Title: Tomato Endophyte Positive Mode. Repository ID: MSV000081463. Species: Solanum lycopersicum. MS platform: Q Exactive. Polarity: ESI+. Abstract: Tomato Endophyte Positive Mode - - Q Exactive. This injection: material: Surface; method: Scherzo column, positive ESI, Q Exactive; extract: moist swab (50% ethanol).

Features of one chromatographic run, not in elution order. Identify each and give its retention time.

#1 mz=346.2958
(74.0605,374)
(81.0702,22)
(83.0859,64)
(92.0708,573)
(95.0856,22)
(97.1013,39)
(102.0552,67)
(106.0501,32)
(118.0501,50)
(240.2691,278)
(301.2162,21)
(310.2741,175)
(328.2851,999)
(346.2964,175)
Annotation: Likely formula C19H39NO4 ([M+H]+, ion C19H40NO4+). Likely class: Fatty Acyls. Observed at 12.7 min.
Fragment ions: 74.0605: C3H8NO+ | 83.0859: C6H11+ | 92.0708: C3H10NO2+ | 102.0552: C4H8NO2+ | 118.0501: C4H8NO3+ | 240.2691: C16H34N+ (C3H6O4 lost) | 310.2741: C19H36NO2+ (2 H2O lost) | 328.2851: C19H38NO3+ (H2O lost) | 346.2964: precursor
Chance of each structure for C19H39NO4 [M+H]+: CCCCCCCCCCCCCCC(O)C(=O)NC(CO)CO (in silico): 0.16 | none of these: 0.84

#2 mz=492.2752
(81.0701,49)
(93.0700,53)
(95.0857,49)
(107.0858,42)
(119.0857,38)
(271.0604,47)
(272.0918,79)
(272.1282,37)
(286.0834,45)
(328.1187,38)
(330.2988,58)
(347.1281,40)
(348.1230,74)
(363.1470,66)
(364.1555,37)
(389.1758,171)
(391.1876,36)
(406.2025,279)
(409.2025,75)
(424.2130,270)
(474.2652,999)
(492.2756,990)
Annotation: Best ion formula, uncertain: C30H38NO5+. Observed at 12.7 min.
Fragment ions: 81.0701: C6H9+ | 93.0700: C7H9+ | 95.0857: C7H11+ | 107.0858: C8H11+ | 271.0604: C15H11O5+ | 272.0918: C15H14NO4+ | 348.1230: C21H18NO4+ (C9H20O lost) | 389.1758: C25H25O4+ (C5H13NO lost) | 406.2025: C25H28NO4+ (C5H10O lost) | 409.2025: C25H29O5+ (C5H9N lost) | 424.2130: C25H30NO5+ (C5H8 lost) | 474.2652: C30H36NO4+ (H2O lost) | 492.2756: precursor

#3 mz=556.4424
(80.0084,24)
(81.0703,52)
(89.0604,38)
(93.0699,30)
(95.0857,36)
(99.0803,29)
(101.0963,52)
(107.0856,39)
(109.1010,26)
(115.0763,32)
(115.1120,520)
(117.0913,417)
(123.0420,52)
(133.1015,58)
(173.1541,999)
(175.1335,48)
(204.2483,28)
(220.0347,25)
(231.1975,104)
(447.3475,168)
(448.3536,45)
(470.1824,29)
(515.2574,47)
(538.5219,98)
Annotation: Likely formula C28H58O9 ([M+NH4]+, ion C28H62NO9+). Likely class: Organooxygen compounds. Observed at 12.7 min.
Fragment ions: 81.0703: C6H9+ | 101.0963: C6H13O+ | 115.1120: C7H15O+ | 117.0913: C6H13O2+ | 133.1015: C10H13+ | 173.1541: C10H21O2+ | 175.1335: C9H19O3+ | 231.1975: C16H25N+•
Chance of each structure for C28H58O9 [M+NH4]+: CCCCOCC(C)OCC(C)OCC(C)OCC(C)OCC(C)OCC(C)OCC(C)OCC(C)O: 0.26 | CCCCOC(C)COC(C)COC(C)COC(C)COC(C)COC(C)COC(C)COC(C)CO: 0.06 | none of these: 0.68

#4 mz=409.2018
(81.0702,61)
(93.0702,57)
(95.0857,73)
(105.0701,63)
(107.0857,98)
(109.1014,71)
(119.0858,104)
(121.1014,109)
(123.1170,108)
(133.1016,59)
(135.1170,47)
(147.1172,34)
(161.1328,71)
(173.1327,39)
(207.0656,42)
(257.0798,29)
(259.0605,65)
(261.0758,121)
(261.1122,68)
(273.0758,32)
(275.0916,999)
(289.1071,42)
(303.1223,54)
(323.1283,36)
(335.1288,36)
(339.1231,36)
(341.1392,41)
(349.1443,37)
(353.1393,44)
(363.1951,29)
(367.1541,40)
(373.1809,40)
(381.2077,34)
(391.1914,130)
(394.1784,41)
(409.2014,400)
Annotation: The ion is C25H29O5+. Observed at 12.6 min.
Fragment ions: 81.0702: C6H9+ | 93.0702: C7H9+ | 95.0857: C7H11+ | 105.0701: C8H9+ | 107.0857: C8H11+ | 109.1014: C8H13+ | 119.0858: C9H11+ | 121.1014: C9H13+ | 123.1170: C9H15+ | 133.1016: C10H13+ | 135.1170: C10H15+ | 161.1328: C12H17+ | 207.0656: C11H11O4+ | 259.0605: C14H11O5+ (C11H18 lost) | 261.0758: C14H13O5+ (C11H16 lost) | 261.1122: C15H17O4+ (C10H12O lost) | 275.0916: C15H15O5+ (C10H14 lost) | 289.1071: C16H17O5+ (C9H12 lost) | 303.1223: C17H19O5+ (C8H10 lost) | 341.1392: C20H21O5+ (C5H8 lost) | 353.1393: C21H21O5+ (C4H8 lost) | 367.1541: C22H23O5+ (C3H6 lost) | 373.1809: C25H25O3+ (2 H2O lost) | 391.1914: C25H27O4+ (H2O lost) | 409.2014: precursor

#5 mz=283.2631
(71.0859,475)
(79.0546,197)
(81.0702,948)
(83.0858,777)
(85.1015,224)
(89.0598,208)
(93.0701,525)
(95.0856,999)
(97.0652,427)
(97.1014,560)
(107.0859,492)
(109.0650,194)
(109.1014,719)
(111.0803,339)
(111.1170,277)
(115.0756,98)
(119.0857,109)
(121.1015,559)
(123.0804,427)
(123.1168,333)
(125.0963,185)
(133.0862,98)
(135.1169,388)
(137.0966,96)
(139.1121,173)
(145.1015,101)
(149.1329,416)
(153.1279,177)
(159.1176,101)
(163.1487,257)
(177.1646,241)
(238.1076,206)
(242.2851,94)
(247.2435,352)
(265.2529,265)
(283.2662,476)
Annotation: Level 3: C18H34O2 | [M+H]+ | FA 18:1 or isomer. The chain is known only by its carbons and double bonds. Class: fatty acid. Observed at 13.2 min.
Fragment ions: 71.0859: C5H11+ | 79.0546: C6H7+ | 81.0702: C6H9+ | 83.0858: C6H11+ | 85.1015: C6H13+ (C12H22O2 lost) | 93.0701: C7H9+ (C11H26O2 lost) | 95.0856: C7H11+ (C11H24O2 lost) | 97.0652: C6H9O+ (C12H26O lost) | 97.1014: C7H13+ (C11H22O2 lost) | 107.0859: C8H11+ (C10H24O2 lost) | 109.1014: C8H13+ (C10H22O2 lost) | 111.0803: C7H11O+ (C11H24O lost) | 111.1170: C8H15+ (C10H20O2 lost) | 119.0857: C9H11+ (C9H24O2 lost) | 121.1015: C9H13+ (C9H22O2 lost) | 123.1168: C9H15+ (C9H20O2 lost) | 125.0963: C8H13O+ (C10H22O lost) | 135.1169: C10H15+ (C8H20O2 lost) | 139.1121: C9H15O+ (C9H20O lost) | 149.1329: C11H17+ (C7H18O2 lost) | 247.2435: C18H31+ (2 H2O lost) | 265.2529: C18H33O+ (H2O lost) | 283.2662: precursor

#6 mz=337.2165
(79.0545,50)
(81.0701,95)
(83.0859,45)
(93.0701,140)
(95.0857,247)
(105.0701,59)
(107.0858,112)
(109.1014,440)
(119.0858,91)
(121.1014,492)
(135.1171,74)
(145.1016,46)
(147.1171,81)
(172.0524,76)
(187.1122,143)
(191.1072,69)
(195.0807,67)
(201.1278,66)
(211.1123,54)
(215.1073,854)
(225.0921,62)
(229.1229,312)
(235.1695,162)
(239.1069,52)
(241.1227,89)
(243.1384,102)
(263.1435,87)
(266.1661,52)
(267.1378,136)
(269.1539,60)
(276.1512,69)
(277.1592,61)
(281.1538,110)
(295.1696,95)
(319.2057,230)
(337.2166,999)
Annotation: The ion is C23H29O2+. Observed at 13.1 min.
Fragment ions: 79.0545: C6H7+ | 81.0701: C6H9+ | 83.0859: C6H11+ | 93.0701: C7H9+ | 95.0857: C7H11+ | 105.0701: C8H9+ | 107.0858: C8H11+ | 109.1014: C8H13+ | 119.0858: C9H11+ | 121.1014: C9H13+ | 135.1171: C10H15+ | 145.1016: C11H13+ (C12H16O2 lost) | 147.1171: C11H15+ (C12H14O2 lost) | 187.1122: C13H15O+ (C10H14O lost) | 191.1072: C12H15O2+ (C11H14 lost) | 195.0807: C14H11O+ (C9H18O lost) | 201.1278: C14H17O+ (C9H12O lost) | 211.1123: C15H15O+ (C8H14O lost) | 215.1073: C14H15O2+ (C9H14 lost) | 225.0921: C15H13O2+ (C8H16 lost) | 229.1229: C15H17O2+ (C8H12 lost) | 235.1695: C15H23O2+ (C8H6 lost) | 239.1069: C16H15O2+ (C7H14 lost) | 241.1227: C16H17O2+ (C7H12 lost) | 243.1384: C16H19O2+ (C7H10 lost) | 263.1435: C19H19O+ (C4H10O lost) | 267.1378: C18H19O2+ (C5H10 lost) | 269.1539: C18H21O2+ (C5H8 lost) | 277.1592: C20H21O+ (C3H8O lost) | 281.1538: C19H21O2+ (C4H8 lost) | 295.1696: C20H23O2+ (C3H6 lost) | 319.2057: C23H27O+ (H2O lost) | 337.2166: precursor

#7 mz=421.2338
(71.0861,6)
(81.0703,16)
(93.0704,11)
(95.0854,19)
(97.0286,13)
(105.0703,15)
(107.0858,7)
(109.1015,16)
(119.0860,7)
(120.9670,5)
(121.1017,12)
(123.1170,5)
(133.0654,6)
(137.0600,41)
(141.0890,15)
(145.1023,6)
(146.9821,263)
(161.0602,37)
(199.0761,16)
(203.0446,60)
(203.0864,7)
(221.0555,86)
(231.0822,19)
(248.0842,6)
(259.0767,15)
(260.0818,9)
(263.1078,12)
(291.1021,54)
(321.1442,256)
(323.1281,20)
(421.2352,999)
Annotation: Likely formula C18H39O7P ([M+Na]+, ion C18H39NaO7P+). Likely class: Organic phosphoric acids and derivatives. Observed at 12.4 min.
Fragment ions: 81.0703: C6H9+ | 93.0704: C7H9+ | 95.0854: C7H11+ | 97.0286: C5H5O2+ | 105.0703: C8H9+ | 109.1015: C8H13+ | 121.1017: C9H13+ | 137.0600: C8H9O2+ | 141.0890: C6H14NaO2+ | 146.9821: C2H5NaO4P+ | 161.0602: C10H9O2+ | 203.0446: C6H13NaO4P+ | 221.0555: C6H15NaO5P+ | 321.1442: C12H27NaO6P+ (C6H12O lost) | 421.2352: precursor
Chance of each structure for C18H39O7P [M+Na]+: Tri(butoxyethyl)phosphate, CCCCOCCOP(=O)(OCCOCCCC)OCCOCCCC: 0.16 | none of these: 0.84

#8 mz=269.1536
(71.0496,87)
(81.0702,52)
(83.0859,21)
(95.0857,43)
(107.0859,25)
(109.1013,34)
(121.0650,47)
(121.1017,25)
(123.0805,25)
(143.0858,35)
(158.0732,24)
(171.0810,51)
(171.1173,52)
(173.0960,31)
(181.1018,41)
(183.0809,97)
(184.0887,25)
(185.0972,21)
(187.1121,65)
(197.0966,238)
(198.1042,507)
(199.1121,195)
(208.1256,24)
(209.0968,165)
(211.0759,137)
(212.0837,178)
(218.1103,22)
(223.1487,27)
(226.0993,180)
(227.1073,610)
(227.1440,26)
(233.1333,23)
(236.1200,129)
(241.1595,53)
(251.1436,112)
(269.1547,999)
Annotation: The ion is C18H21O2+. Observed at 13.1 min.
Fragment ions: 71.0496: C4H7O+ (C14H14O lost) | 81.0702: C6H9+ (C12H12O2 lost) | 95.0857: C7H11+ (C11H10O2 lost) | 107.0859: C8H11+ (C10H10O2 lost) | 109.1013: C8H13+ (C10H8O2 lost) | 121.0650: C8H9O+ (C10H12O lost) | 121.1017: C9H13+ (C9H8O2 lost) | 123.0805: C8H11O+ (C10H10O lost) | 143.0858: C11H11+ (C7H10O2 lost) | 171.0810: C12H11O+ (C6H10O lost) | 171.1173: C13H15+ (C5H6O2 lost) | 173.0960: C12H13O+ (C6H8O lost) | 181.1018: C14H13+ (C4H8O2 lost) | 183.0809: C13H11O+ (C5H10O lost) | 187.1121: C13H15O+ (C5H6O lost) | 197.0966: C14H13O+ (C4H8O lost) | 198.1042: C14H14O+• | 199.1121: C14H15O+ (C4H6O lost) | 209.0968: C15H13O+ (C3H8O lost) | 211.0759: C14H11O2+ (C4H10 lost) | 212.0837: C14H12O2+• | 223.1487: C17H19+ (CH2O2 lost) | 226.0993: C15H14O2+• | 227.1073: C15H15O2+ (C3H6 lost) | 227.1440: C16H19O+ (C2H2O lost) | 236.1200: C17H16O+• | 241.1595: C17H21O+ (CO lost) | 251.1436: C18H19O+ (H2O lost) | 269.1547: precursor

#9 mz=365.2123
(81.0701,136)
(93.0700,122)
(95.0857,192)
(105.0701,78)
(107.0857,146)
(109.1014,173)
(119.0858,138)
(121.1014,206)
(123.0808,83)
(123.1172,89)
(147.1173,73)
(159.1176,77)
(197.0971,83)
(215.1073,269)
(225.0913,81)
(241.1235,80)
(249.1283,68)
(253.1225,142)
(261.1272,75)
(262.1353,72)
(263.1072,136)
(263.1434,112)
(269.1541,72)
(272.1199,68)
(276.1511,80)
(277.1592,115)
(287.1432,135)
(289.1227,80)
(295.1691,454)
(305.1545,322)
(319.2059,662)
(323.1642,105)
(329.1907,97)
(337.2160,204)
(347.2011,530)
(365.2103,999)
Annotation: Best ion formula, uncertain: C24H29O3+. Observed at 13.1 min.
Fragment ions: 81.0701: C6H9+ | 93.0700: C7H9+ | 95.0857: C7H11+ | 105.0701: C8H9+ | 107.0857: C8H11+ | 109.1014: C8H13+ | 119.0858: C9H11+ | 121.1014: C9H13+ | 123.0808: C8H11O+ | 123.1172: C9H15+ | 147.1173: C11H15+ | 159.1176: C12H15+ | 197.0971: C14H13O+ (C10H16O2 lost) | 215.1073: C14H15O2+ (C10H14O lost) | 225.0913: C15H13O2+ (C9H16O lost) | 241.1235: C16H17O2+ (C8H12O lost) | 249.1283: C18H17O+ (C6H12O2 lost) | 253.1225: C17H17O2+ (C7H12O lost) | 261.1272: C19H17O+ (C5H12O2 lost) | 262.1353: C19H18O+• | 263.1072: C18H15O2+ (C6H14O lost) | 263.1434: C19H19O+ (C5H10O2 lost) | 269.1541: C18H21O2+ (C6H8O lost) | 276.1511: C20H20O+• | 277.1592: C20H21O+ (C4H8O2 lost) | 287.1432: C21H19O+ (C3H10O2 lost) | 295.1691: C20H23O2+ (C4H6O lost) | 305.1545: C21H21O2+ (C3H8O lost) | 319.2059: C23H27O+ (CH2O2 lost) | 323.1642: C21H23O3+ (C3H6 lost) | 329.1907: C24H25O+ (2 H2O lost) | 337.2160: C23H29O2+ (CO lost) | 347.2011: C24H27O2+ (H2O lost) | 365.2103: precursor

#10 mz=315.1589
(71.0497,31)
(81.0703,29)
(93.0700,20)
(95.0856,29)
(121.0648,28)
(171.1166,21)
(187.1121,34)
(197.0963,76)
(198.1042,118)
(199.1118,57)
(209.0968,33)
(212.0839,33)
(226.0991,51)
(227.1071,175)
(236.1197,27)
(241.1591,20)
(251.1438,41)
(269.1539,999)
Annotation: Likely formula C19H22O4 ([M+H]+, ion C19H23O4+). Observed at 13.1 min.
Fragment ions: 197.0963: C14H13O+ (C5H10O3 lost) | 198.1042: C14H14O+• | 199.1118: C14H15O+ (C5H8O3 lost) | 227.1071: C15H15O2+ (C4H8O2 lost) | 251.1438: C18H19O+ (CH2O2 + H2O lost) | 269.1539: C18H21O2+ (CH2O2 lost)

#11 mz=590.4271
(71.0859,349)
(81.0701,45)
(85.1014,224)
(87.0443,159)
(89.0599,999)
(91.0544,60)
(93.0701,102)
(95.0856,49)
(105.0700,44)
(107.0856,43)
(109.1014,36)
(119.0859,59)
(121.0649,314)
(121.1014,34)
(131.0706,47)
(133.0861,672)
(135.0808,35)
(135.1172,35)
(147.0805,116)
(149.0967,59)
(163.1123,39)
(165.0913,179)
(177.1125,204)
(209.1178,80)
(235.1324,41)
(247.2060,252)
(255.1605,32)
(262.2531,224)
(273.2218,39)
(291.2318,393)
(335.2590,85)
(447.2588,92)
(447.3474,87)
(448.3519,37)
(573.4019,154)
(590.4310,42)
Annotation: The ion is C31H60NO9+. Likely class: Phenol ethers. Observed at 12.9 min.
Fragment ions: 71.0859: C5H11+ | 81.0701: C6H9+ | 85.1014: C6H13+ | 87.0443: C4H7O2+ | 91.0544: C7H7+ | 93.0701: C7H9+ | 95.0856: C7H11+ | 105.0700: C8H9+ | 107.0856: C8H11+ | 119.0859: C9H11+ | 121.0649: C8H9O+ | 131.0706: C6H11O3+ | 147.0805: C10H11O+ | 149.0967: C10H13O+ | 165.0913: C10H13O2+ | 209.1178: C12H17O3+ | 235.1324: C14H19O3+ | 247.2060: C17H27O+ | 262.2531: C18H32N+ | 291.2318: C19H31O2+ | 447.2588: C22H39O9+ (C9H21N lost) | 447.3474: C28H47O4+ (C3H13NO5 lost) | 573.4019: C31H57O9+ (NH3 lost) | 590.4310: precursor

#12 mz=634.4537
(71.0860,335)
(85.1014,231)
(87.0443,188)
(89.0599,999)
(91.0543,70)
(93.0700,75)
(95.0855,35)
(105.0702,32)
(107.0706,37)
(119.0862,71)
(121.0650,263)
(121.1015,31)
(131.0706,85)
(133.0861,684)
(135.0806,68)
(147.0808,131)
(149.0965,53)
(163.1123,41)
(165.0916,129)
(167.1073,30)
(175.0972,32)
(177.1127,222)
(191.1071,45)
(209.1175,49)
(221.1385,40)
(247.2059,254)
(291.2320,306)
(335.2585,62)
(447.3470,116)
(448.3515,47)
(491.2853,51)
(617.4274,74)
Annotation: Neutral formula C33H60O10 ([M+NH4]+); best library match Nonoxynol-9, SMILES CCCCCCCCCc1ccc(OCCOCCOCCOCCOCCOCCOCCOCCOCCO)cc1. Stereochemistry is not determined. Belongs to Benzenoids > Phenol ethers. Observed at 12.8 min.
Fragment ions: 71.0860: C5H11+ (*CCCCC) | 85.1014: C6H13+ (*CCCCCC) | 87.0443: C4H7O2+ | 89.0599: C4H9O2+ (*CCOCCO) | 91.0543: C7H7+ benzyl/tropylium | 93.0700: C7H9+ | 107.0706: C4H11O3+ (*OCCOCCO) | 119.0862: C9H11+ | 121.0650: C8H9O+ | 131.0706: C6H11O3+ | 133.0861: C6H13O3+ (*CCOCCOCCO) | 135.0806: C9H11O+ | 147.0808: C10H11O+ | 149.0965: C10H13O+ | 163.1123: C11H15O+ | 165.0916: C10H13O2+ | 175.0972: C8H15O4+ | 177.1127: C8H17O4+ (*CCOCCOCCOCCO) | 191.1071: C12H15O2+ | 209.1175: C12H17O3+ | 221.1385: C10H21O5+ (*CCOCCOCCOCCOCCO) | 247.2059: C17H27O+ (*CCOc1ccc(CCCCCCCCC)cc1) | 291.2320: C19H31O2+ (*CCOCCOc1ccc(CCCCCCCCC)cc1) | 335.2585: C21H35O3+ (*CCOCCOCCOc1ccc(CCCCCCCCC)cc1) | 491.2853: C24H43O10+ (*c1ccc(OCCOCCOCCOCCOCCOCCOCCOCCOCCO)cc1) | 617.4274: C33H61O10+ (NH3 lost)

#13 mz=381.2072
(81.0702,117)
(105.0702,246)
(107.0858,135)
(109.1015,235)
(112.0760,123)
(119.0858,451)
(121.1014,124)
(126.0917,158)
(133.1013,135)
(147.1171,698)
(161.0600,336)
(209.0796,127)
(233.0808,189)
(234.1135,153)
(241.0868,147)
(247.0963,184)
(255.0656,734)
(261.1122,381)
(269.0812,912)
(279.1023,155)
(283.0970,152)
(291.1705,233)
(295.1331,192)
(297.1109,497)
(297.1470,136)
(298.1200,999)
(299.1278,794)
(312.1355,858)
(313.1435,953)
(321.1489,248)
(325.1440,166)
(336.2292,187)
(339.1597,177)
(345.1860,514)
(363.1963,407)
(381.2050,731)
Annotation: Precursor ion composition C24H29O4+; no structure assigned. Observed at 13.1 min.
Fragment ions: 81.0702: C6H9+ | 105.0702: C8H9+ | 107.0858: C8H11+ | 109.1015: C8H13+ | 119.0858: C9H11+ | 121.1014: C9H13+ | 133.1013: C10H13+ | 147.1171: C11H15+ | 161.0600: C10H9O2+ | 233.0808: C13H13O4+ (C11H16 lost) | 241.0868: C15H13O3+ (C9H16O lost) | 247.0963: C14H15O4+ (C10H14 lost) | 255.0656: C15H11O4+ (C9H18 lost) | 261.1122: C15H17O4+ (C9H12 lost) | 269.0812: C16H13O4+ (C8H16 lost) | 279.1023: C18H15O3+ (C6H14O lost) | 283.0970: C17H15O4+ (C7H14 lost) | 295.1331: C19H19O3+ (C5H10O lost) | 297.1109: C18H17O4+ (C6H12 lost) | 298.1200: C18H18O4+• | 299.1278: C18H19O4+ (C6H10 lost) | 312.1355: C19H20O4+• | 313.1435: C19H21O4+ (C5H8 lost) | 321.1489: C21H21O3+ (C3H8O lost) | 325.1440: C20H21O4+ (C4H8 lost) | 339.1597: C21H23O4+ (C3H6 lost) | 345.1860: C24H25O2+ (2 H2O lost) | 363.1963: C24H27O3+ (H2O lost) | 381.2050: precursor

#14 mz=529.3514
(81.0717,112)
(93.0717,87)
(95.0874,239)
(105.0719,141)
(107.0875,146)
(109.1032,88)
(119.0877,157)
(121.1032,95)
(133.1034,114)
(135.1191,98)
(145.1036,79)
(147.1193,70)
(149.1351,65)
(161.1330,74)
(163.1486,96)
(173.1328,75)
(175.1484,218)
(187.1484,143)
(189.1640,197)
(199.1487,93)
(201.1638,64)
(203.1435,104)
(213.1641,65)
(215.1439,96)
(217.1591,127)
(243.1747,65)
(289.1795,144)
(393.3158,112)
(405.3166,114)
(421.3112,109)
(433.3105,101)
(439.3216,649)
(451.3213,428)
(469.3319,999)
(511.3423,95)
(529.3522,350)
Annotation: Likely formula C32H48O6 ([M+H]+, ion C32H49O6+). Likely class: Prenol lipids. Observed at 12.9 min.
Fragment ions: 161.1330: C12H17+ | 163.1486: C12H19+ | 173.1328: C13H17+ | 175.1484: C13H19+ | 187.1484: C14H19+ | 189.1640: C14H21+ | 199.1487: C15H19+ | 201.1638: C15H21+ | 203.1435: C14H19O+ | 213.1641: C16H21+ | 215.1439: C15H19O+ | 217.1591: C15H21O+ | 243.1747: C17H23O+ | 289.1795: C18H25O3+ | 393.3158: C28H41O+ (C4H8O5 lost) | 405.3166: C29H41O+ (C3H8O5 lost) | 421.3112: C29H41O2+ (C3H8O4 lost) | 433.3105: C30H41O2+ (C2H8O4 lost) | 439.3216: C29H43O3+ (C3H6O3 lost) | 451.3213: C30H43O3+ (C2H6O3 lost) | 469.3319: C30H45O4+ (C2H4O2 lost) | 511.3423: C32H47O5+ (H2O lost) | 529.3522: precursor

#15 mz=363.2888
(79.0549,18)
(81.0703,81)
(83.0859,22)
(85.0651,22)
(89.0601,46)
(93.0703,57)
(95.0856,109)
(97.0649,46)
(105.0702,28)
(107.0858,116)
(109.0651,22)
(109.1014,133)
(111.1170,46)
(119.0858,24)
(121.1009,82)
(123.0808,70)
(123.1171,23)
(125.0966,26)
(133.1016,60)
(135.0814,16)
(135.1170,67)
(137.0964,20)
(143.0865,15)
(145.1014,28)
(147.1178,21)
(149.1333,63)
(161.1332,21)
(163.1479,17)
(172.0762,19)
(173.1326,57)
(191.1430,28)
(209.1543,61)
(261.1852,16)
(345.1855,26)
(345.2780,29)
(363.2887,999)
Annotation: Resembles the [M+H]+ spectrum of FA 20:3 (m/z 307.2632); the precursor differs by +C3H4O. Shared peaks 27, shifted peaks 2. Likely C23H38O3, observed as [M+H]+. The link is tentative. Observed at 13.2 min.
Fragment ions: 79.0549: C6H7+ | 81.0703: C6H9+ | 83.0859: C6H11+ | 85.0651: C5H9O+ | 93.0703: C7H9+ | 95.0856: C7H11+ | 97.0649: C6H9O+ | 105.0702: C8H9+ | 107.0858: C8H11+ | 109.1014: C8H13+ | 111.1170: C8H15+ | 119.0858: C9H11+ | 121.1009: C9H13+ | 123.0808: C8H11O+ | 123.1171: C9H15+ | 133.1016: C10H13+ | 135.0814: C9H11O+ | 135.1170: C10H15+ | 137.0964: C9H13O+ | 145.1014: C11H13+ | 147.1178: C11H15+ | 149.1333: C11H17+ | 161.1332: C12H17+ | 163.1479: C12H19+ | 173.1326: C13H17+ (C10H22O3 lost) | 191.1430: C13H19O+ (C10H20O2 lost) | 209.1543: C13H21O2+ (C10H18O lost) | 345.2780: C23H37O2+ (H2O lost) | 363.2887: precursor

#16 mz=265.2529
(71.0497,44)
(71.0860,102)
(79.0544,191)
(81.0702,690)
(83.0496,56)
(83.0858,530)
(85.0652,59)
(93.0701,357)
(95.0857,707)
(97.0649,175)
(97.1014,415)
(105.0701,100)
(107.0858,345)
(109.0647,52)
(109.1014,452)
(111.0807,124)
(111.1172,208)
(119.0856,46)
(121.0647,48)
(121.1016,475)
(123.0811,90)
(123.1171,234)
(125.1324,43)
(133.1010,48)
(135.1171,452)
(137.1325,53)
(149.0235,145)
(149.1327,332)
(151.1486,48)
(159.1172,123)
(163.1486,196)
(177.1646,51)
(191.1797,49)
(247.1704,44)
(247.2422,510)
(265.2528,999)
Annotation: The ion is C18H33O+. Observed at 13.1 min.
Fragment ions: 71.0497: C4H7O+ (C14H26 lost) | 71.0860: C5H11+ (C13H22O lost) | 79.0544: C6H7+ (C12H26O lost) | 81.0702: C6H9+ (C12H24O lost) | 83.0496: C5H7O+ (C13H26 lost) | 83.0858: C6H11+ (C12H22O lost) | 85.0652: C5H9O+ (C13H24 lost) | 93.0701: C7H9+ (C11H24O lost) | 95.0857: C7H11+ (C11H22O lost) | 97.0649: C6H9O+ (C12H24 lost) | 97.1014: C7H13+ (C11H20O lost) | 105.0701: C8H9+ (C10H24O lost) | 107.0858: C8H11+ (C10H22O lost) | 109.0647: C7H9O+ (C11H24 lost) | 109.1014: C8H13+ (C10H20O lost) | 111.0807: C7H11O+ (C11H22 lost) | 111.1172: C8H15+ (C10H18O lost) | 119.0856: C9H11+ (C9H22O lost) | 121.1016: C9H13+ (C9H20O lost) | 123.0811: C8H11O+ (C10H22 lost) | 123.1171: C9H15+ (C9H18O lost) | 125.1324: C9H17+ (C9H16O lost) | 133.1010: C10H13+ (C8H20O lost) | 135.1171: C10H15+ (C8H18O lost) | 137.1325: C10H17+ (C8H16O lost) | 149.1327: C11H17+ (C7H16O lost) | 151.1486: C11H19+ (C7H14O lost) | 163.1486: C12H19+ (C6H14O lost) | 177.1646: C13H21+ (C5H12O lost) | 191.1797: C14H23+ (C4H10O lost) | 247.2422: C18H31+ (H2O lost) | 265.2528: precursor

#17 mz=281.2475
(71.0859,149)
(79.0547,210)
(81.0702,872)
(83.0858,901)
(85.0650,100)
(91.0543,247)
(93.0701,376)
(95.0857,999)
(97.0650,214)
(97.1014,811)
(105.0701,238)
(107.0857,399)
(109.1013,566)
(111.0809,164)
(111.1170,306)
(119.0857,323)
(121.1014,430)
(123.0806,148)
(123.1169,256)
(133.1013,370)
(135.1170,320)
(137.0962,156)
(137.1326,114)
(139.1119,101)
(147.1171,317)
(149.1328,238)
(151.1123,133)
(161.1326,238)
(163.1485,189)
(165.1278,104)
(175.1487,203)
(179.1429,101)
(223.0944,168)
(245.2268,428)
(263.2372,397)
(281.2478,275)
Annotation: The ion is C18H33O2+. Likely class: Fatty Acyls. Observed at 12.6 min.
Fragment ions: 71.0859: C5H11+ | 79.0547: C6H7+ | 81.0702: C6H9+ | 83.0858: C6H11+ (C12H22O2 lost) | 85.0650: C5H9O+ (C13H24O lost) | 91.0543: C7H7+ (C11H26O2 lost) | 93.0701: C7H9+ (C11H24O2 lost) | 95.0857: C7H11+ (C11H22O2 lost) | 97.0650: C6H9O+ (C12H24O lost) | 97.1014: C7H13+ (C11H20O2 lost) | 105.0701: C8H9+ (C10H24O2 lost) | 107.0857: C8H11+ (C10H22O2 lost) | 109.1013: C8H13+ (C10H20O2 lost) | 111.0809: C7H11O+ (C11H22O lost) | 111.1170: C8H15+ (C10H18O2 lost) | 119.0857: C9H11+ (C9H22O2 lost) | 121.1014: C9H13+ (C9H20O2 lost) | 123.0806: C8H11O+ (C10H22O lost) | 123.1169: C9H15+ (C9H18O2 lost) | 133.1013: C10H13+ (C8H20O2 lost) | 135.1170: C10H15+ (C8H18O2 lost) | 137.0962: C9H13O+ (C9H20O lost) | 137.1326: C10H17+ (C8H16O2 lost) | 139.1119: C9H15O+ (C9H18O lost) | 147.1171: C11H15+ (C7H18O2 lost) | 149.1328: C11H17+ (C7H16O2 lost) | 151.1123: C10H15O+ (C8H18O lost) | 163.1485: C12H19+ (C6H14O2 lost) | 165.1278: C11H17O+ (C7H16O lost) | 179.1429: C12H19O+ (C6H14O lost) | 245.2268: C18H29+ (2 H2O lost) | 263.2372: C18H31O+ (H2O lost) | 281.2478: precursor
